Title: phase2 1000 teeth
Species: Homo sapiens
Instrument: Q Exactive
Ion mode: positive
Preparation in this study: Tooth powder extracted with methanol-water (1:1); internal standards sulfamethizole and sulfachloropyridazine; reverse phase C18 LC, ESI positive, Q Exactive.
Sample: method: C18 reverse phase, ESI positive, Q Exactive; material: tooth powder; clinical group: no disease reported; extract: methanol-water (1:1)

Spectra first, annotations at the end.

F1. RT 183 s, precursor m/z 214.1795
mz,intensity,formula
196.1692,443,C12H22NO+ (loss of H2O)
179.1424,78,C12H19O+ (loss of H2O + NH3)
178.1585,41,C12H20N+ (loss of 2 H2O)
161.1313,51,C12H17+ (loss of 2 H2O + NH3)
158.0269,135,
151.1478,846,C11H19+ (loss of CH5NO2)
149.9399,165,
140.9999,330,
131.9296,90,
126.0910,37,
123.1165,911,C9H15+ (loss of C3H9NO2)
121.1009,70,C9H13+ (loss of C3H11NO2)
112.0754,999,C6H10NO+
111.1164,36,
109.1009,194,C8H13+
97.1009,110,C7H13+
95.0852,270,C7H11+
95.0489,95,C6H7O+
84.0806,72,C5H10N+
83.0853,39,
83.0490,102,C5H7O+
81.0698,117,C6H9+
F2. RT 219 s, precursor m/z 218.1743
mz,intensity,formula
218.1744,999,C11H24NO3+ (precursor)
213.9716,48,
201.1119,75,
200.1647,141,C11H22NO2+ (loss of H2O)
200.1276,71,
174.1487,462,C9H20NO2+ (loss of C2H4O)
156.1379,428,C9H18NO+ (loss of C2H6O2)
123.1355,37,
113.1317,81,C8H17+
111.1166,195,C8H15+
88.0390,58,C3H6NO2+
F3. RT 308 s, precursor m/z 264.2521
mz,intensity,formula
247.2261,250,C14H31O3+ (loss of NH3)
238.8265,25,
206.9299,25,
107.0699,999,C4H11O3+
89.0595,626,
85.1010,256,C6H13+
84.9018,23,
F4. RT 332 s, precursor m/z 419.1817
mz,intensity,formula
419.1820,999,C24H28NaO5+ (precursor)
319.8115,12,
319.7013,11,
285.1095,22,C15H18NaO4+
230.8658,12,
113.0592,13,C6H9O2+
81.0698,11,C6H9+
F5. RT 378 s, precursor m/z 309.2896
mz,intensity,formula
309.2889,502,C19H37N2O+ (precursor)
221.1156,30,
168.1379,999,C10H18NO+
151.1113,34,
126.1273,32,
126.0910,41,C7H12NO+
123.1162,33,
112.0753,106,C6H10NO+
109.1007,46,C8H13+
98.0963,85,C6H12N+
95.0852,37,
85.0283,21,
83.0852,24,
83.0488,30,
81.0698,30,

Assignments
F1 (214.1795): Composition C12H24NO2+; not identified further.
F2 (218.1743): Ion C11H24NO3+, likely [M+H]+ of C11H23NO3; structure open.
F3 (264.2521): Ion C14H34NO3+, likely [M+NH4]+ of C14H30O3; structure open. Class: Organooxygen compounds.
Ranked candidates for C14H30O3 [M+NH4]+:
2-(2-decoxyethoxy)ethanol, CCCCCCCCCCOCCOCCO 0.30
2-[2-(8-methylnonoxy)ethoxy]ethanol, CC(C)CCCCCCCOCCOCCO 0.07
not listed 0.63
F4 (419.1817): Composition C24H28NaO5+; not identified further. This ion alone may not settle the call.
F5 (309.2896): Ion C19H37N2O+, likely [M+H]+ of C19H36N2O; structure open.
